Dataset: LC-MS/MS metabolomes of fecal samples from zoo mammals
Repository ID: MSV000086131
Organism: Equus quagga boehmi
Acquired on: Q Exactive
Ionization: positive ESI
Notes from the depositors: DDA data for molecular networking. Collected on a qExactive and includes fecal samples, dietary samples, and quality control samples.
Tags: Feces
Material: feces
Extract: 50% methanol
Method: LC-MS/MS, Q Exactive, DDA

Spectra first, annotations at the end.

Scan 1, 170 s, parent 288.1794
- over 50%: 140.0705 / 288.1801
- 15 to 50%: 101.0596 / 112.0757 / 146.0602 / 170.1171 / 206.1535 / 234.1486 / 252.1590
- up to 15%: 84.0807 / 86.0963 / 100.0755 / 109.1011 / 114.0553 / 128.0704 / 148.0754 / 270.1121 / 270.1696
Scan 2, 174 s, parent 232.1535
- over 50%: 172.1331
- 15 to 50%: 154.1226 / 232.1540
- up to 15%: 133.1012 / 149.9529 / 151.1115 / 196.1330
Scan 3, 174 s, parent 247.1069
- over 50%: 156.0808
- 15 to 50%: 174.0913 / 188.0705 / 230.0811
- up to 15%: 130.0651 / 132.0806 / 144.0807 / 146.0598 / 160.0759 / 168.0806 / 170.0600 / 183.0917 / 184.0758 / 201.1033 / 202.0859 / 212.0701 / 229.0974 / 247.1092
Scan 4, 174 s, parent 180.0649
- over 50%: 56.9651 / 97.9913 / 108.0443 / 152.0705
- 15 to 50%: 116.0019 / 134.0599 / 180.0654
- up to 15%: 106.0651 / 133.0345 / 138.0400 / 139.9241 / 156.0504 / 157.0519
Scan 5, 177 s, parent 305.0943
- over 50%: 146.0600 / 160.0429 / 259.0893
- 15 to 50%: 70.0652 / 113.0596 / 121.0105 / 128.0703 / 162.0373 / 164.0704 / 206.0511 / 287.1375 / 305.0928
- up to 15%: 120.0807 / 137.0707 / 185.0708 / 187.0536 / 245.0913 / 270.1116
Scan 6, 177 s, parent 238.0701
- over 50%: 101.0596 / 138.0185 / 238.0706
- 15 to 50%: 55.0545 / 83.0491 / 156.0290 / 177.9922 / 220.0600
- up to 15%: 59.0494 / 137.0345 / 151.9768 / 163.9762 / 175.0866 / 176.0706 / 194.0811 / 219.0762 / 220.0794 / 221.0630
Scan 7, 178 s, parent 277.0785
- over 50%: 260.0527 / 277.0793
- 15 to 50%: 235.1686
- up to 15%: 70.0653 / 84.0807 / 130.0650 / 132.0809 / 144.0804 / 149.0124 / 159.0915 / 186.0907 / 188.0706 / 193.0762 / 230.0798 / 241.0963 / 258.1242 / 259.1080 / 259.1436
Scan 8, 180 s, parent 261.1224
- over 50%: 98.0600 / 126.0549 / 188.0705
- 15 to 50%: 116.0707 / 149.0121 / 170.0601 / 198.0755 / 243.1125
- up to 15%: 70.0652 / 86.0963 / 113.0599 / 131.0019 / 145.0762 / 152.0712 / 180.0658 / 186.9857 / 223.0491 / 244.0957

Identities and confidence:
1 (288.1794): Likely formula C14H25NO5 ([M+H]+, ion C14H26NO5+).
Peak formulas, by exact mass: 288.1801 = C14H26NO5+ precursor | 270.1696 = C14H24NO4+ loss of H2O | 252.1590 = C14H22NO3+ loss of 2 H2O | 234.1486 = C14H20NO2+ loss of 3 H2O | 206.1535 = C13H20NO+ loss of CH6O4 | 170.1171 = C9H16NO2+ | 148.0754 = C9H10NO+ | 146.0602 = C9H8NO+ | 140.0705 = C7H10NO2+ | 128.0704 = C6H10NO2+ | 114.0553 = C5H8NO2+ | 112.0757 = C6H10NO+ | 109.1011 = C8H13+ | 101.0596 = C5H9O2+ | 100.0755 = C5H10NO+ | 86.0963 = C5H12N+ | 84.0807 = C5H10N+
2 (232.1535): Ion formula C11H22NO4+; adduct and structure open.
Peak formulas, by exact mass: 232.1540 = C11H22NO4+ precursor | 196.1330 = C11H18NO2+ loss of 2 H2O | 172.1331 = C9H18NO2+ loss of C2H4O2 | 154.1226 = C9H16NO+ loss of C2H6O3
3 (247.1069): Likely formula C13H14N2O3 ([M+H]+, ion C13H15N2O3+).
Peak formulas, by exact mass: 247.1092 = C13H15N2O3+ precursor | 230.0811 = C13H12NO3+ loss of NH3 | 229.0974 = C13H13N2O2+ loss of H2O | 212.0701 = C13H10NO2+ loss of H2O + NH3 | 202.0859 = C12H12NO2+ loss of CH3NO | 188.0705 = C11H10NO2+ loss of C2H5NO | 184.0758 = C12H10NO+ loss of CH5NO2 | 174.0913 = C11H12NO+ loss of C2H3NO2 | 170.0600 = C11H8NO+ loss of C2H7NO2 | 168.0806 = C12H10N+ loss of CH5NO3 | 156.0808 = C11H10N+ loss of C2H5NO3 | 146.0598 = C9H8NO+ | 144.0807 = C10H10N+ | 132.0806 = C9H10N+ | 130.0651 = C9H8N+
Structure candidates for C13H14N2O3 [M+H]+, most likely first: O=C(O)C1Cc2c([nH]c3ccccc23)C(CO)N1 (0.43) | 2-amino-5-(1H-indol-3-yl)-4-oxopentanoic acid, NC(CC(=O)Cc1c[nH]c2ccccc12)C(=O)O (0.04) | something else (0.53)
4 (180.0649): Ion formula C9H10NO3+; adduct and structure open.
Peak formulas, by exact mass: 180.0654 = C9H10NO3+ precursor | 152.0705 = C8H10NO2+ loss of CO | 134.0599 = C8H8NO+ loss of CH2O2 | 108.0443 = C6H6NO+ loss of C3H4O2 | 106.0651 = C7H8N+ loss of C2H2O3
5 (305.0943): Likely formula C15H16N2O3S ([M+H]+, ion C15H17N2O3S+).
Peak formulas, by exact mass: 305.0928 = C15H17N2O3S+ precursor | 259.0893 = C14H15N2OS+ loss of CH2O2 | 245.0913 = C13H13N2O3+ loss of C2H4S | 206.0511 = C10H10N2OS+• | 187.0536 = C7H11N2O2S+ | 185.0708 = C11H9N2O+ | 164.0704 = C9H10NO2+ | 162.0373 = C9H8NS+ | 160.0429 = C6H10NO2S+ | 146.0600 = C9H8NO+ | 137.0707 = C7H9N2O+ | 128.0703 = C6H10NO2+ | 121.0105 = C7H5S+ | 120.0807 = C8H10N+ | 113.0596 = C6H9O2+ | 70.0652 = C4H8N+
Structure candidates, most likely first: CC1(C)SC2C(N=Cc3ccccc3)C(=O)N2C1C(=O)O as [M+H]+ (in silico) (0.15) | CC1(C)SC2N(C(=O)C2(N)C(O)c2ccccc2)C1C(=O)O as [M+H-H2O]+ (0.07) | something else (0.78)
6 (238.0701): Ion formula probably C11H12NO5+.
Peak formulas, by exact mass: 238.0706 = C11H12NO5+ precursor | 220.0600 = C11H10NO4+ loss of H2O | 194.0811 = C10H12NO3+ loss of CO2 | 176.0706 = C10H10NO2+ loss of CH2O3 | 156.0290 = C6H6NO4+ loss of C5H6O | 138.0185 = C6H4NO3+ | 101.0596 = C5H9O2+ | 83.0491 = C5H7O+ | 59.0494 = C3H7O+ | 55.0545 = C4H7+
7 (277.0785): Ion formula C11H14N2NaO5+; adduct and structure open. Another ion of the same compound would help confirm this.
Peak formulas, by exact mass: 277.0793 = C11H14N2NaO5+ precursor | 260.0527 = C11H11NNaO5+ loss of NH3 | 188.0706 = C11H10NO2+ loss of H4NNaO3 | 159.0915 = C10H11N2+ | 144.0804 = C10H10N+ | 132.0809 = C9H10N+ | 84.0807 = C5H10N+ | 70.0653 = C4H8N+
8 (261.1224): Ion formula C14H17N2O3+; adduct and structure open.
Peak formulas, by exact mass: 243.1125 = C14H15N2O2+ loss of H2O | 188.0705 = C11H10NO2+ loss of C3H7NO | 180.0658 = C9H10NO3+ loss of C5H7N | 170.0601 = C11H8NO+ loss of C3H9NO2 | 152.0712 = C8H10NO2+ | 145.0762 = C9H9N2+ | 126.0549 = C6H8NO2+ | 116.0707 = C5H10NO2+ | 113.0599 = C6H9O2+ | 98.0600 = C5H8NO+ | 86.0963 = C5H12N+ | 70.0652 = C4H8N+
